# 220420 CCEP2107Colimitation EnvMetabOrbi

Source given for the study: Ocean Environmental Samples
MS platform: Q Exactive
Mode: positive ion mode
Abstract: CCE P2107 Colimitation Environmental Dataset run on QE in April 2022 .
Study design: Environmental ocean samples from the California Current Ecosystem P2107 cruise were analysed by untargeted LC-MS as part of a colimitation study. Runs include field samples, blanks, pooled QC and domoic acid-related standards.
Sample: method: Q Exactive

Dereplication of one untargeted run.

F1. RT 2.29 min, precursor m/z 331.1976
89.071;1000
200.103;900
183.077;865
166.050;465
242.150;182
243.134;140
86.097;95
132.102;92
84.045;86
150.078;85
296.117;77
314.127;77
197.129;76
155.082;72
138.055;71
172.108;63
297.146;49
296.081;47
Likely formula C14H26N4O5 ([M+H]+, ion C14H27N4O5+). Likely class: Polypeptides. Confidence 0.97.
Peak assignments: m/z 84.045 C4H6NO+; m/z 86.097 C5H12N+; m/z 89.071 C3H9N2O+; m/z 132.102 C6H14NO2+; m/z 138.055 C7H8NO2+; m/z 155.082 C7H11N2O2+; m/z 166.050 C8H8NO3+; m/z 172.108 C7H14N3O2+; m/z 183.077 C8H11N2O3+; m/z 197.129 C10H17N2O2+; m/z 200.103 C8H14N3O3+; m/z 242.150 C11H20N3O3+; m/z 243.134 C11H19N2O4+

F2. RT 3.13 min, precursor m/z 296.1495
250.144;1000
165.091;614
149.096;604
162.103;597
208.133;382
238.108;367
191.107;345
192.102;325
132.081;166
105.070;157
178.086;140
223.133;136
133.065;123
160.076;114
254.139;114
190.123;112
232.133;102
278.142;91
No confident match or formula.

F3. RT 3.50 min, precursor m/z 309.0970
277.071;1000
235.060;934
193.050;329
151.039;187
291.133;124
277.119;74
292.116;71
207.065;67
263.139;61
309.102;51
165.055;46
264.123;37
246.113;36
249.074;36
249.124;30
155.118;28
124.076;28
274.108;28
Likely formula C15H16O7 ([M+H]+, ion C15H17O7+). Confidence 0.98.
Peak assignments: m/z 151.039 C8H7O3+; m/z 165.055 C9H9O3+; m/z 193.050 C10H9O4+; m/z 207.065 C11H11O4+; m/z 235.060 C12H11O5+; m/z 277.071 C14H13O6+

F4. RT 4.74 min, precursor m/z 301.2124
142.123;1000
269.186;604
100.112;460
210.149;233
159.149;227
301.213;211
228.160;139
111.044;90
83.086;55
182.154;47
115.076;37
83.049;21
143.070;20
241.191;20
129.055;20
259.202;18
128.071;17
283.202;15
Likely formula C15H28N2O4 ([M+H]+, ion C15H29N2O4+). Likely class: Fatty Acyls. Confidence 1.00.
Peak assignments: m/z 83.086 C6H11+; m/z 100.112 C6H14N+; m/z 111.044 C6H7O2+; m/z 142.123 C8H16NO+; m/z 159.149 C8H19N2O+; m/z 182.154 C11H20NO+; m/z 210.149 C12H20NO2+; m/z 228.160 C12H22NO3+; m/z 269.186 C14H25N2O3+; m/z 301.213 C15H29N2O4+ (precursor)
Candidates for C15H28N2O4 [M+H]+, with the chance of each: CC(=O)NCCCCCCNC(=O)CCCCCC(=O)O (in silico) (0.06); COC(=O)CCCCC(=O)NCCCCCCNC(C)=O (in silico) (0.06); something else (0.88)

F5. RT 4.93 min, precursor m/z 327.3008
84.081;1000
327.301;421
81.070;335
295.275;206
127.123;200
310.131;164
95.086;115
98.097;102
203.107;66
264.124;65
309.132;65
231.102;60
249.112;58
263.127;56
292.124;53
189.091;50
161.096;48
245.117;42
Likely formula C19H38N2O2 ([M+H]+, ion C19H39N2O2+). Confidence 0.93.
Peak assignments: m/z 81.070 C6H9+; m/z 84.081 C5H10N+; m/z 95.086 C7H11+; m/z 98.097 C6H12N+; m/z 127.123 C7H15N2+; m/z 161.096 C11H13O+; m/z 295.275 C18H35N2O+; m/z 327.301 C19H39N2O2+ (precursor)

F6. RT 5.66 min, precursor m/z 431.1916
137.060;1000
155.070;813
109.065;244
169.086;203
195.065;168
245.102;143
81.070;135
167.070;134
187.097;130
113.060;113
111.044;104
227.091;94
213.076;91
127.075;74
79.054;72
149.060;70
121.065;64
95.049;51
Likely formula C20H30O10 ([M+H]+, ion C20H31O10+). Confidence 0.85.
Peak assignments: m/z 79.054 C6H7+; m/z 81.070 C6H9+; m/z 95.049 C6H7O+; m/z 109.065 C7H9O+; m/z 111.044 C6H7O2+; m/z 113.060 C6H9O2+; m/z 121.065 C8H9O+; m/z 127.075 C7H11O2+; m/z 137.060 C8H9O2+; m/z 149.060 C9H9O2+; m/z 155.070 C8H11O3+; m/z 167.070 C9H11O3+; m/z 169.086 C9H13O3+; m/z 187.097 C9H15O4+; m/z 195.065 C10H11O4+; m/z 213.076 C10H13O5+; m/z 227.091 C11H15O5+; m/z 245.102 C11H17O6+

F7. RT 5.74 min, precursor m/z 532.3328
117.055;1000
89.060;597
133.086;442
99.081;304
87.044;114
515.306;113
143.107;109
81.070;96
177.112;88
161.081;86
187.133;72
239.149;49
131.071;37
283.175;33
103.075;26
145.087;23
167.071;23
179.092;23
Likely formula C23H46O12 ([M+NH4]+, ion C23H50NO12+). Confidence 0.98.
Peak assignments: m/z 81.070 C6H9+; m/z 87.044 C4H7O2+; m/z 89.060 C4H9O2+; m/z 99.081 C6H11O+; m/z 117.055 C5H9O3+; m/z 133.086 C6H13O3+; m/z 143.107 C8H15O2+; m/z 161.081 C7H13O4+; m/z 177.112 C8H17O4+; m/z 187.133 C10H19O3+; m/z 239.149 C10H23O6+; m/z 515.306 C23H47O12+

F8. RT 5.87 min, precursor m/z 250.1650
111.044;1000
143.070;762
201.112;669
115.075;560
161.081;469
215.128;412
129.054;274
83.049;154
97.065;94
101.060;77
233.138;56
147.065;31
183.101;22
The ion is C11H24NO5+. Confidence 1.00.
Peak assignments: m/z 83.049 C5H7O+; m/z 97.065 C6H9O+; m/z 101.060 C5H9O2+; m/z 111.044 C6H7O2+; m/z 115.075 C6H11O2+; m/z 129.054 C6H9O3+; m/z 161.081 C7H13O4+; m/z 201.112 C10H17O4+; m/z 215.128 C11H19O4+; m/z 233.138 C11H21O5+

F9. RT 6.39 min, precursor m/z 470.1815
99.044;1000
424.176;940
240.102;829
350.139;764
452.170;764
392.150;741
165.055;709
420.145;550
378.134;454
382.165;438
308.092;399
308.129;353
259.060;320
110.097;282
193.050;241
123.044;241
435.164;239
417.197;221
The ion is C25H28NO8+. Confidence 1.00.
Peak assignments: m/z 99.044 C5H7O2+; m/z 110.097 C7H12N+; m/z 123.044 C7H7O2+; m/z 165.055 C9H9O3+; m/z 193.050 C10H9O4+; m/z 240.102 C15H14NO2+; m/z 259.060 C14H11O5+; m/z 308.092 C18H14NO4+; m/z 308.129 C19H18NO3+; m/z 350.139 C21H20NO4+; m/z 378.134 C22H20NO5+; m/z 382.165 C22H24NO5+; m/z 392.150 C23H22NO5+; m/z 420.145 C24H22NO6+; m/z 424.176 C24H26NO6+; m/z 452.170 C25H26NO7+

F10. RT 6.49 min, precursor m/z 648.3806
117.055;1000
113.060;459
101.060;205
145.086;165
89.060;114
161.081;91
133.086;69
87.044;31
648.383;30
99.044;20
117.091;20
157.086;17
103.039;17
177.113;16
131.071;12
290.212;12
Likely formula C28H54O15 ([M+NH4]+, ion C28H58NO15+). Likely class: Carboxylic acids and derivatives. Confidence 0.98.
Peak assignments: m/z 89.060 C4H9O2+; m/z 101.060 C5H9O2+; m/z 113.060 C6H9O2+; m/z 117.055 C5H9O3+; m/z 133.086 C6H13O3+; m/z 145.086 C7H13O3+; m/z 161.081 C7H13O4+; m/z 648.383 C28H58NO15+ (precursor)
Candidates for C28H54O15 [M+NH4]+, with the chance of each: CCOC(=O)CCOCCOCCOCCOCCOCCOCCOCCOCCOCCOCCOCC(=O)OC (0.11); COC(=O)CCOCCOCCOCCOCCOCCOCCOCCOCCOCCOCCOCCC(=O)OC (0.07); COC(=O)COCCOCCOCCOCCOCCOCCOCCOCCOCCOCCOCCOCC1CO1 (in silico) (0.06); CCOC(=O)CCOCCOCCOCCOCCOCCOCCOCCOCCOCCOCCOCCC(=O)O (0.04); something else (0.72)

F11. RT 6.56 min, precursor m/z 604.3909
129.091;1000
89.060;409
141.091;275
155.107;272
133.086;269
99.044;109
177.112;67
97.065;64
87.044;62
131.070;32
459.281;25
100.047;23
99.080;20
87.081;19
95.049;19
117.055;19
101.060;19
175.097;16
Likely formula C27H54O13 ([M+NH4]+, ion C27H58NO13+). Confidence 0.98.
Peak assignments: m/z 87.044 C4H7O2+; m/z 89.060 C4H9O2+; m/z 97.065 C6H9O+; m/z 99.044 C5H7O2+; m/z 129.091 C7H13O2+; m/z 133.086 C6H13O3+; m/z 141.091 C8H13O2+; m/z 155.107 C9H15O2+; m/z 177.112 C8H17O4+

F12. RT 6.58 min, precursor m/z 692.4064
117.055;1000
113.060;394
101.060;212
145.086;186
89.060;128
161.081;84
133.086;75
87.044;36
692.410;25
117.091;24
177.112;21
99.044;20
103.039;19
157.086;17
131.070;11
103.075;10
C30H62NO16+ fits the precursor and fragments; [M+NH4]+ of C30H58O16. Structure not assigned.
Peak assignments: m/z 89.060 C4H9O2+; m/z 101.060 C5H9O2+; m/z 113.060 C6H9O2+; m/z 117.055 C5H9O3+; m/z 133.086 C6H13O3+; m/z 145.086 C7H13O3+; m/z 161.081 C7H13O4+; m/z 692.410 C30H62NO16+ (precursor)

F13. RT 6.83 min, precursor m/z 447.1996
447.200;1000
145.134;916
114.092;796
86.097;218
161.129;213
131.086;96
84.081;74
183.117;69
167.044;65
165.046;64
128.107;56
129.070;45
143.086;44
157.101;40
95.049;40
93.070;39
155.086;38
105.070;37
C23H26F3N4O2+ fits the precursor and fragments; [M+H]+ of C23H25F3N4O2. Structure not assigned.
Peak assignments: m/z 84.081 C5H10N+; m/z 86.097 C5H12N+; m/z 93.070 C7H9+; m/z 95.049 C6H7O+; m/z 114.092 C6H12NO+; m/z 128.107 C7H14NO+; m/z 129.070 C10H9+; m/z 131.086 C10H11+; m/z 145.134 C7H17N2O+; m/z 155.086 C12H11+; m/z 157.101 C12H13+; m/z 161.129 C7H17N2O2+; m/z 183.117 C14H15+; m/z 447.200 C23H26F3N4O2+ (precursor)

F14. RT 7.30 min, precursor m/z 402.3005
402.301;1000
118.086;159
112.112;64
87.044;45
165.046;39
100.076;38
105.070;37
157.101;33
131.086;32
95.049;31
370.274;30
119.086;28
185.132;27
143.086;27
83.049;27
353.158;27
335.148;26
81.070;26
The ion is C25H40NO3+. Confidence 1.00.
Peak assignments: m/z 81.070 C6H9+; m/z 83.049 C5H7O+; m/z 87.044 C4H7O2+; m/z 95.049 C6H7O+; m/z 100.076 C5H10NO+; m/z 105.070 C8H9+; m/z 112.112 C7H14N+; m/z 118.086 C5H12NO2+; m/z 119.086 C9H11+; m/z 131.086 C10H11+; m/z 143.086 C11H11+; m/z 157.101 C12H13+; m/z 185.132 C14H17+; m/z 370.274 C24H36NO2+; m/z 402.301 C25H40NO3+ (precursor)

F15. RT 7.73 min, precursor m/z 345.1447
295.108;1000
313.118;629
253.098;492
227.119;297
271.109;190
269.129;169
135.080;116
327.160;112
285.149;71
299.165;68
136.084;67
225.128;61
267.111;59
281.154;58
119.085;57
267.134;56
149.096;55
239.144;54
Likely formula C18H20N2O5 ([M+H]+, ion C18H21N2O5+). Confidence 0.96.
Peak assignments: m/z 119.085 C9H11+; m/z 135.080 C9H11O+; m/z 149.096 C10H13O+; m/z 225.128 C16H17O+; m/z 227.119 C14H15N2O+; m/z 239.144 C17H19O+; m/z 253.098 C15H13N2O2+; m/z 269.129 C16H17N2O2+; m/z 271.109 C15H15N2O3+; m/z 295.108 C17H15N2O3+; m/z 313.118 C17H17N2O4+

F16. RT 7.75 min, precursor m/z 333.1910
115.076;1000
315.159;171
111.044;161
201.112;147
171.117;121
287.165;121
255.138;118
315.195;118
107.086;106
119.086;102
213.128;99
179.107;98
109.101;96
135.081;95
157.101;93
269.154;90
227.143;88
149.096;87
Likely formula C16H28O7 ([M+H]+, ion C16H29O7+). Confidence 0.95.
Peak assignments: m/z 107.086 C8H11+; m/z 109.101 C8H13+; m/z 111.044 C6H7O2+; m/z 115.076 C6H11O2+; m/z 119.086 C9H11+; m/z 135.081 C9H11O+; m/z 149.096 C10H13O+; m/z 157.101 C12H13+; m/z 171.117 C13H15+; m/z 179.107 C11H15O2+; m/z 201.112 C10H17O4+; m/z 213.128 C15H17O+

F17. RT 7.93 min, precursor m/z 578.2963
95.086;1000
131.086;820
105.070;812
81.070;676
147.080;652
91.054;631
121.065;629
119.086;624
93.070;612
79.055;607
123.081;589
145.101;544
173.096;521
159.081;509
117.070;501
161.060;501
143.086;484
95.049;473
Likely formula C30H40O10 ([M+NH4]+, ion C30H44NO10+). Confidence 0.96.
Peak assignments: m/z 79.055 C6H7+; m/z 81.070 C6H9+; m/z 91.054 C7H7+; m/z 93.070 C7H9+; m/z 95.049 C6H7O+; m/z 95.086 C7H11+; m/z 105.070 C8H9+; m/z 117.070 C9H9+; m/z 119.086 C9H11+; m/z 121.065 C8H9O+; m/z 123.081 C8H11O+; m/z 131.086 C10H11+; m/z 143.086 C11H11+; m/z 145.101 C11H13+; m/z 147.080 C10H11O+; m/z 159.081 C11H11O+; m/z 161.060 C10H9O2+; m/z 173.096 C12H13O+

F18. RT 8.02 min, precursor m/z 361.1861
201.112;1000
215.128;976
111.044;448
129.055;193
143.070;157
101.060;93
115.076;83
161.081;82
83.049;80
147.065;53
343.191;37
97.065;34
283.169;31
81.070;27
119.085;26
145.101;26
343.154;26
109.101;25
Likely formula C17H28O8 ([M+H]+, ion C17H29O8+). Confidence 0.93.
Peak assignments: m/z 83.049 C5H7O+; m/z 101.060 C5H9O2+; m/z 111.044 C6H7O2+; m/z 115.076 C6H11O2+; m/z 129.055 C6H9O3+; m/z 143.070 C7H11O3+; m/z 147.065 C6H11O4+; m/z 161.081 C7H13O4+; m/z 201.112 C10H17O4+; m/z 215.128 C11H19O4+

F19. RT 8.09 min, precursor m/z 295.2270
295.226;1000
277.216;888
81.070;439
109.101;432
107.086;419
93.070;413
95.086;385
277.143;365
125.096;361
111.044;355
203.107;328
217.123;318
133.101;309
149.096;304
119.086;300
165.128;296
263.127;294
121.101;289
The ion is C18H31O3+. Confidence 0.99.
Peak assignments: m/z 81.070 C6H9+; m/z 93.070 C7H9+; m/z 95.086 C7H11+; m/z 107.086 C8H11+; m/z 109.101 C8H13+; m/z 111.044 C6H7O2+; m/z 119.086 C9H11+; m/z 121.101 C9H13+; m/z 125.096 C8H13O+; m/z 133.101 C10H13+; m/z 149.096 C10H13O+; m/z 165.128 C11H17O+; m/z 277.216 C18H29O2+; m/z 295.226 C18H31O3+ (precursor)

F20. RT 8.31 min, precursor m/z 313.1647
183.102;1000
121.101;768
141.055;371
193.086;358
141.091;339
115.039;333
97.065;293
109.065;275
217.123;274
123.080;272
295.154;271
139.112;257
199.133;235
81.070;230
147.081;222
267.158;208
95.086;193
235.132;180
Likely formula C16H24O6 ([M+H]+, ion C16H25O6+). Confidence 0.85.
Peak assignments: m/z 81.070 C6H9+; m/z 95.086 C7H11+; m/z 97.065 C6H9O+; m/z 109.065 C7H9O+; m/z 115.039 C5H7O3+; m/z 121.101 C9H13+; m/z 123.080 C8H11O+; m/z 139.112 C9H15O+; m/z 141.055 C7H9O3+; m/z 141.091 C8H13O2+; m/z 147.081 C10H11O+; m/z 183.102 C10H15O3+; m/z 193.086 C11H13O3+; m/z 199.133 C11H19O3+; m/z 217.123 C14H17O2+; m/z 295.154 C16H23O5+

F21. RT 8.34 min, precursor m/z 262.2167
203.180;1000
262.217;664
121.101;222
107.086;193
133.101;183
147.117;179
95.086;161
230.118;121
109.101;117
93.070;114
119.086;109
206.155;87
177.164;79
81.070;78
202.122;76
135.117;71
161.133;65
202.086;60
The ion is C17H28NO+. Confidence 0.98.
Peak assignments: m/z 81.070 C6H9+; m/z 93.070 C7H9+; m/z 95.086 C7H11+; m/z 107.086 C8H11+; m/z 109.101 C8H13+; m/z 119.086 C9H11+; m/z 121.101 C9H13+; m/z 133.101 C10H13+; m/z 135.117 C10H15+; m/z 147.117 C11H15+; m/z 161.133 C12H17+; m/z 177.164 C13H21+; m/z 203.180 C15H23+; m/z 206.155 C13H20NO+; m/z 262.217 C17H28NO+ (precursor)

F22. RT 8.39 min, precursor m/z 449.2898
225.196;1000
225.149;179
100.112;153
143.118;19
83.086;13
Not annotated.

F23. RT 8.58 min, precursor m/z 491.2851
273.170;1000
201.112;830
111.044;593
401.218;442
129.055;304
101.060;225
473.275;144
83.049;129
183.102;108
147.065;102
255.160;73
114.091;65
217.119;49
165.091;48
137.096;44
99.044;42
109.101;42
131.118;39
Likely formula C24H42O10 ([M+H]+, ion C24H43O10+). Likely class: Carboxylic acids and derivatives. Confidence 0.98.
Peak assignments: m/z 83.049 C5H7O+; m/z 99.044 C5H7O2+; m/z 101.060 C5H9O2+; m/z 109.101 C8H13+; m/z 111.044 C6H7O2+; m/z 129.055 C6H9O3+; m/z 137.096 C9H13O+; m/z 147.065 C6H11O4+; m/z 165.091 C10H13O2+; m/z 183.102 C10H15O3+; m/z 201.112 C10H17O4+; m/z 255.160 C14H23O4+; m/z 273.170 C14H25O5+; m/z 401.218 C20H33O8+; m/z 473.275 C24H41O9+
Candidates for C24H42O10 [M+H]+, with the chance of each: O=C(CCCCC(=O)OCCCCOC(=O)CCCCC(=O)OCCCCO)OCCCCO (0.44); something else (0.56)

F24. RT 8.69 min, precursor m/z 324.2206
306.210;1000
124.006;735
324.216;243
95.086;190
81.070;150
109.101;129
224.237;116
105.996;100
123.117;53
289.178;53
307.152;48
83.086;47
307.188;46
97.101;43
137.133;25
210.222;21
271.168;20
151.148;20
Likely formula C15H33NO4S ([M+H]+, ion C15H34NO4S+). Likely class: Organic sulfonic acids and derivatives. Confidence 0.97.
Peak assignments: m/z 81.070 C6H9+; m/z 83.086 C6H11+; m/z 95.086 C7H11+; m/z 97.101 C7H13+; m/z 105.996 C2H4NO2S+; m/z 109.101 C8H13+; m/z 123.117 C9H15+; m/z 124.006 C2H6NO3S+; m/z 224.237 C15H30N+; m/z 306.210 C15H32NO3S+
Candidates for C15H33NO4S [M+H]+, with the chance of each: CCCCCCCCCCCCC(O)C(N)CS(=O)(=O)O (in silico) (0.13); CC(C)CCCCCCCCCC(O)C(N)CS(=O)(=O)O (in silico) (0.03); something else (0.84)

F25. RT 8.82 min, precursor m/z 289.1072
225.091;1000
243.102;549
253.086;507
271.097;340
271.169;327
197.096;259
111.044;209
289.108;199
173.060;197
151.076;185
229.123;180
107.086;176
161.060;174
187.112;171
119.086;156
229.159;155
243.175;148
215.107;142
The ion is C16H17O5+. Confidence 1.00.
Peak assignments: m/z 107.086 C8H11+; m/z 111.044 C6H7O2+; m/z 119.086 C9H11+; m/z 151.076 C9H11O2+; m/z 161.060 C10H9O2+; m/z 173.060 C11H9O2+; m/z 187.112 C13H15O+; m/z 197.096 C14H13O+; m/z 215.107 C14H15O2+; m/z 225.091 C15H13O2+; m/z 243.102 C15H15O3+; m/z 253.086 C16H13O3+; m/z 271.097 C16H15O4+; m/z 289.108 C16H17O5+ (precursor)

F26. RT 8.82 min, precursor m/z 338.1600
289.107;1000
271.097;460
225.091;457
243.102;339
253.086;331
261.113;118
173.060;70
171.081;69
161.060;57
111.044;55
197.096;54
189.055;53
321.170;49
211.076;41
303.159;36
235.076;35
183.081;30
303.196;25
The ion is C17H24NO6+. Confidence 1.00.
Peak assignments: m/z 111.044 C6H7O2+; m/z 161.060 C10H9O2+; m/z 171.081 C12H11O+; m/z 173.060 C11H9O2+; m/z 189.055 C11H9O3+; m/z 197.096 C14H13O+; m/z 211.076 C14H11O2+; m/z 225.091 C15H13O2+; m/z 243.102 C15H15O3+; m/z 253.086 C16H13O3+; m/z 261.113 C15H17O4+; m/z 271.097 C16H15O4+; m/z 289.107 C16H17O5+

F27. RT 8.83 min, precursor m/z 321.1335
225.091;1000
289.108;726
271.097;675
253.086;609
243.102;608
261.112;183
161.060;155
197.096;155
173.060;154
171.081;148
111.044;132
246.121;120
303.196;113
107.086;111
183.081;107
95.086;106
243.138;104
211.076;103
Likely formula C17H20O6 ([M+H]+, ion C17H21O6+). Confidence 0.96.
Peak assignments: m/z 95.086 C7H11+; m/z 107.086 C8H11+; m/z 111.044 C6H7O2+; m/z 161.060 C10H9O2+; m/z 171.081 C12H11O+; m/z 173.060 C11H9O2+; m/z 183.081 C13H11O+; m/z 197.096 C14H13O+; m/z 211.076 C14H11O2+; m/z 225.091 C15H13O2+; m/z 243.102 C15H15O3+; m/z 243.138 C16H19O2+; m/z 253.086 C16H13O3+; m/z 261.112 C15H17O4+; m/z 271.097 C16H15O4+; m/z 289.108 C16H17O5+

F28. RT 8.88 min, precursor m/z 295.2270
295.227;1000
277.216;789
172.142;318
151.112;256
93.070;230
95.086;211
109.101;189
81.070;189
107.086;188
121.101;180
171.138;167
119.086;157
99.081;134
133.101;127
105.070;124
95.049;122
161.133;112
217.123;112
The ion is C18H31O3+. Confidence 1.00.
Peak assignments: m/z 81.070 C6H9+; m/z 93.070 C7H9+; m/z 95.049 C6H7O+; m/z 95.086 C7H11+; m/z 99.081 C6H11O+; m/z 105.070 C8H9+; m/z 107.086 C8H11+; m/z 109.101 C8H13+; m/z 119.086 C9H11+; m/z 121.101 C9H13+; m/z 133.101 C10H13+; m/z 151.112 C10H15O+; m/z 161.133 C12H17+; m/z 171.138 C10H19O2+; m/z 277.216 C18H29O2+; m/z 295.227 C18H31O3+ (precursor)

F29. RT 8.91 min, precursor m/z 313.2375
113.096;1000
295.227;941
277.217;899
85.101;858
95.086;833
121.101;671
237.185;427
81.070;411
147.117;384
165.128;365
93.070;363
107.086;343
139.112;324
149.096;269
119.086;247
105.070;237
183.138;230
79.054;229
The ion is C18H33O4+. Confidence 0.99.
Peak assignments: m/z 79.054 C6H7+; m/z 81.070 C6H9+; m/z 85.101 C6H13+; m/z 93.070 C7H9+; m/z 95.086 C7H11+; m/z 105.070 C8H9+; m/z 107.086 C8H11+; m/z 113.096 C7H13O+; m/z 119.086 C9H11+; m/z 121.101 C9H13+; m/z 139.112 C9H15O+; m/z 147.117 C11H15+; m/z 149.096 C10H13O+; m/z 165.128 C11H17O+; m/z 183.138 C11H19O2+; m/z 237.185 C15H25O2+; m/z 277.217 C18H29O2+; m/z 295.227 C18H31O3+
